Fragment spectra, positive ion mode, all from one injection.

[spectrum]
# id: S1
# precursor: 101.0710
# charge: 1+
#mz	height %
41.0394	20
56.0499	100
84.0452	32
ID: Composition C4H9N2O+; not identified further. Confidence 1.00. tR 2014 s.

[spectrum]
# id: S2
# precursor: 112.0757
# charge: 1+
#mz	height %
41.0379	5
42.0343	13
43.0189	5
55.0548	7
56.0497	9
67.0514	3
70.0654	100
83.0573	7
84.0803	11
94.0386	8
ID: Fragments: 84.0803 C5H10N+, 70.0654 C4H8N+, 56.0497 C3H6N+, 42.0343 C2H4N+. Composition C6H10NO+; not identified further. Confidence 0.98. tR 1857 s.

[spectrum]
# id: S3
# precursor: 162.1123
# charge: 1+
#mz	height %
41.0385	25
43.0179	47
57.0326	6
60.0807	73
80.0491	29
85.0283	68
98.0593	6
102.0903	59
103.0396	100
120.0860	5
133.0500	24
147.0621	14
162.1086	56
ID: Neutral losses: C3H9N (trimethylamine) to 103.0396, C2H4O2 (acetic acid) to 102.0903. Characteristic ions: 85.0283 acylcarnitine marker, 60.0807 protonated trimethylamine. [M]+, C7H16NO3, C[N+](C)(C)CC(O)CC(=O)O, Carnitine [level 2] Regioisomers cannot be ruled out by MS2. tR 1994 s.

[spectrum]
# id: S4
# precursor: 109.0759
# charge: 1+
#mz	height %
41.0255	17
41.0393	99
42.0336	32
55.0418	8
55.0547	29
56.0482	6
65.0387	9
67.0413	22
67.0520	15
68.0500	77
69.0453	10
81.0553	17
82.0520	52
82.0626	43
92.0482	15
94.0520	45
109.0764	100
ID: Fragment formulas: 68.0500 C4H6N+, 42.0336 C2H4N+, 41.0393 C3H5+. Composition C6H9N2+; not identified further. Confidence 1.00. tR 1878 s.

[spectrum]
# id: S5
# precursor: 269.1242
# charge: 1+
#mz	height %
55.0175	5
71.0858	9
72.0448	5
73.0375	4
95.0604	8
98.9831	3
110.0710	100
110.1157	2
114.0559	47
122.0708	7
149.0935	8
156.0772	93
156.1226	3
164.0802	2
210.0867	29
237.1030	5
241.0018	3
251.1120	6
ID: Main product ions: 156.0772 C6H10N3O2+, 114.0559 C5H8NO2+, 110.0710 C5H8N3+. C11H16N4O4, seen as [M+H]+. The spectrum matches N-Acetyl-L-carnosine, CC(=O)NCCC(=O)NC(Cc1cnc[nH]1)C(=O)O (MSI level 2). Isomers are not excluded. tR 1973 s.

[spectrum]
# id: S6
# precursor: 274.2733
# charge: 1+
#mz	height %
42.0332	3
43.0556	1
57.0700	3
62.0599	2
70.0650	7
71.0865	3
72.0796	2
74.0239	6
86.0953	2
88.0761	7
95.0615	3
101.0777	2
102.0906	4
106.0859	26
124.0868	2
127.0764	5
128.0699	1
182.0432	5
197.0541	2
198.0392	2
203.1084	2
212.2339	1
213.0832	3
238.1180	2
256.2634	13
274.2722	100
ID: Losses: H2O (water) to 256.2634. Formula C16H35NO2, ion [M+H]+. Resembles Lauryldiethanolamine (CCCCCCCCCCCCN(CCO)CCO) but not peak for peak; possibly an isomer. The spectrum does not place double bonds or branches. tR 1979 s.

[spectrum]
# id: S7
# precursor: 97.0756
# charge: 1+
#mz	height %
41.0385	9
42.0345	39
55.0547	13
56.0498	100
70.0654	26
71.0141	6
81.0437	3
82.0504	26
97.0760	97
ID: Fragment formulas: 70.0654 C4H8N+, 56.0498 C3H6N+, 42.0345 C2H4N+. Composition C5H9N2+; not identified further. Likely class: Azoles. Confidence 1.00. tR 1882 s.

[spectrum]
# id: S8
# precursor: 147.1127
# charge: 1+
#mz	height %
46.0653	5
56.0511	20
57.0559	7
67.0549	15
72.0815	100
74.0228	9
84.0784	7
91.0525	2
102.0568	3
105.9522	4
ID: Main product ions: 74.0228 C2H4NO2+, 72.0815 C4H10N+, 67.0549 C5H7+, 46.0653 C2H8N+. Composition C6H15N2O2+; not identified further. Confidence 1.00. tR 1843 s.

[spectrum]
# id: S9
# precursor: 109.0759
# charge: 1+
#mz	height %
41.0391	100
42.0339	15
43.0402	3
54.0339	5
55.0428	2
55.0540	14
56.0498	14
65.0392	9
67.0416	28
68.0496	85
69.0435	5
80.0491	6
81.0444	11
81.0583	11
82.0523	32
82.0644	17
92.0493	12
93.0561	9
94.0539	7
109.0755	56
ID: Composition C6H9N2+; not identified further. Confidence 1.00. tR 1909 s.

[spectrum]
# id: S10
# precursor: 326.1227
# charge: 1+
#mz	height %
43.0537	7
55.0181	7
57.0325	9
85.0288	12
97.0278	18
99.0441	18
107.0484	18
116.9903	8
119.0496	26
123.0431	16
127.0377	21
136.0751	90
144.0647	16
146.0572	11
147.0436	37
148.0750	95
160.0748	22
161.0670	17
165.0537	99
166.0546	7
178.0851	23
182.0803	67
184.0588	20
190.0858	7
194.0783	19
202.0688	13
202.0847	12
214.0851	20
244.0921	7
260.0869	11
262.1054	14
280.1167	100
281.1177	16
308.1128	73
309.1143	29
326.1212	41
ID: Assigned ions: 308.1128 C15H18NO6+, 280.1167 C14H18NO5+, 182.0803 C9H12NO3+, 165.0537 C9H9O3+, 148.0750 C9H10NO+, 136.0751 C8H10NO+. Composition C15H20NO7+; not identified further. Likely class: Carboxylic acids and derivatives. Confidence 1.00. tR 1886 s.

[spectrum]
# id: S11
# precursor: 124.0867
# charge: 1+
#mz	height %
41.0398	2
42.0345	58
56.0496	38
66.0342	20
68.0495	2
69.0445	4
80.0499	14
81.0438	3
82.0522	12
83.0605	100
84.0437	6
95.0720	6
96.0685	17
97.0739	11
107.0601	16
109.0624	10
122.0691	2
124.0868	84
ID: Peaks explained: 83.0605 C4H7N2+, 66.0342 C4H4N+, 56.0496 C3H6N+, 42.0345 C2H4N+. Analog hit: 2,3,5-Trimethylpyrazine | Cc1cnc(C)c(C)n1 | [M+H]+ | delta +0.9952 | +N -CH. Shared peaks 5, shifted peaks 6. Likely C6H9N3, observed as [M+H]+. The link is tentative. tR 2006 s.

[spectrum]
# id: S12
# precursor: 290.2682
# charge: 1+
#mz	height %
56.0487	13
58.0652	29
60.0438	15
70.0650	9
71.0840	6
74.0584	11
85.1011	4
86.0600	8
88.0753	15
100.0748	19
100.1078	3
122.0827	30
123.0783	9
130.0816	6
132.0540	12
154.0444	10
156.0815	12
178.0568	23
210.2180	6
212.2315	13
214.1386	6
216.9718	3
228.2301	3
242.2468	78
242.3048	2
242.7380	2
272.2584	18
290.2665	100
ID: Composition C16H36NO3+; not identified further. Confidence 0.99. tR 1983 s.
Possible structures for C16H36NO3 [M]+ (probability): dodecyl-hydroxy-bis(2-hydroxyethyl)azanium, CCCCCCCCCCCC[N+](O)(CCO)CCO (0.30); CCCCCCCCCCCC[N+](CO)(CO)CCO (in silico) (0.03); something else (0.67)

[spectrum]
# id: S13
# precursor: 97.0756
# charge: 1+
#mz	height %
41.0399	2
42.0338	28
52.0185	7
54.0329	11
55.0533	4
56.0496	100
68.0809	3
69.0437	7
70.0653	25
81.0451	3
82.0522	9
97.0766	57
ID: Peaks explained: 56.0496 C3H6N+, 42.0338 C2H4N+. Composition C5H9N2+; not identified further. Likely class: Azoles. Confidence 1.00. tR 1952 s.

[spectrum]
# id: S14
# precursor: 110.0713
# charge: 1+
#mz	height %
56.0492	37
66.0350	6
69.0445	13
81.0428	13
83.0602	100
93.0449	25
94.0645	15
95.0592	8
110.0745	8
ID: Main product ions: 83.0602 C4H7N2+, 56.0492 C3H6N+. C5H8N3+; most likely C5H7N3 as [M+H]+. No structure assigned. Confidence 0.88. tR 1996 s.
Possible structures for C5H7N3 [M+H]+ (probability): 2-(1H-imidazol-5-yl)ethenamine, NC=Cc1cnc[nH]1 (0.07); 3,4-diaminopyridine, N=c1cc[nH]cc1N (0.04); something else (0.89)

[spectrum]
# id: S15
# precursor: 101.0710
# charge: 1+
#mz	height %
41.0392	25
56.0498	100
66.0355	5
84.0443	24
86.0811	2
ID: Fragments: 84.0443 C4H6NO+, 56.0498 C3H6N+, 41.0392 C3H5+. Composition C4H9N2O+; not identified further. Confidence 1.00. tR 1982 s.

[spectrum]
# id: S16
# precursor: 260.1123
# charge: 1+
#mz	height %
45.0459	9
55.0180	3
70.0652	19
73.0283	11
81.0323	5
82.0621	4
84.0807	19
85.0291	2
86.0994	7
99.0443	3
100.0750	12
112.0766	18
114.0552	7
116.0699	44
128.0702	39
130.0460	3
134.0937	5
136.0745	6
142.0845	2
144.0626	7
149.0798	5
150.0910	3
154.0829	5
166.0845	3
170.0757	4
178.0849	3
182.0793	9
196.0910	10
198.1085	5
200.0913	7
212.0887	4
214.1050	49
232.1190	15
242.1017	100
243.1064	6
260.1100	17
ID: Fragments: 242.1017 C11H16NO5+, 128.0702 C6H10NO2+, 116.0699 C5H10NO2+, 70.0652 C4H8N+. Composition C11H18NO6+; not identified further. Confidence 1.00. tR 1835 s.
Possible structures for C11H19NO7 [M+H-H2O]+ (probability): O=C(CN1CCCC1C(=O)O)C(O)C(O)C(O)CO (0.34); N-(1-Deoxy-1-fructosyl)proline, O=C(O)C1CCCN1CC1(O)OC(CO)C(O)C1O (0.08); something else (0.58)

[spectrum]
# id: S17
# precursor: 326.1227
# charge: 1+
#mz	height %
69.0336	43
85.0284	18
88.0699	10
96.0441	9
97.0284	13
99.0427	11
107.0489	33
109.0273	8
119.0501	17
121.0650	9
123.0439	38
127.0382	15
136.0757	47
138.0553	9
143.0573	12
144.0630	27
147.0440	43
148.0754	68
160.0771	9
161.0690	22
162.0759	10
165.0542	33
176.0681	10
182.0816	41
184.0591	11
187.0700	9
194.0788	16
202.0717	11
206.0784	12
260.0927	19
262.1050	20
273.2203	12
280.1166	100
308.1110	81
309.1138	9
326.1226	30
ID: Peaks explained: 308.1110 C15H18NO6+, 280.1166 C14H18NO5+. Composition C15H20NO7+; not identified further. Confidence 1.00. tR 1921 s.

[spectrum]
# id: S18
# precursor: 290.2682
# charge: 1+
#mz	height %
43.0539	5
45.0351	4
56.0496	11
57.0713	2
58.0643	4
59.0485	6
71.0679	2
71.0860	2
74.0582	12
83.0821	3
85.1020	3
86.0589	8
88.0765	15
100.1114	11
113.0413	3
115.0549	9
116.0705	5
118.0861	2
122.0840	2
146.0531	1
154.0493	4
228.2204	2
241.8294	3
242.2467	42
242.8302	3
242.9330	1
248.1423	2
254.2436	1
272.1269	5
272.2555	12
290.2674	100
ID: Composition C16H36NO3+; not identified further. Confidence 0.99. tR 1916 s.
Possible structures for C16H36NO3 [M]+ (probability): dodecyl-hydroxy-bis(2-hydroxyethyl)azanium, CCCCCCCCCCCC[N+](O)(CCO)CCO (0.30); something else (0.70)

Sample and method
Source: Homo sapiens
Acquired on: 6545 Q-TOF LC/MS
Dose: 12 uL injection
Title: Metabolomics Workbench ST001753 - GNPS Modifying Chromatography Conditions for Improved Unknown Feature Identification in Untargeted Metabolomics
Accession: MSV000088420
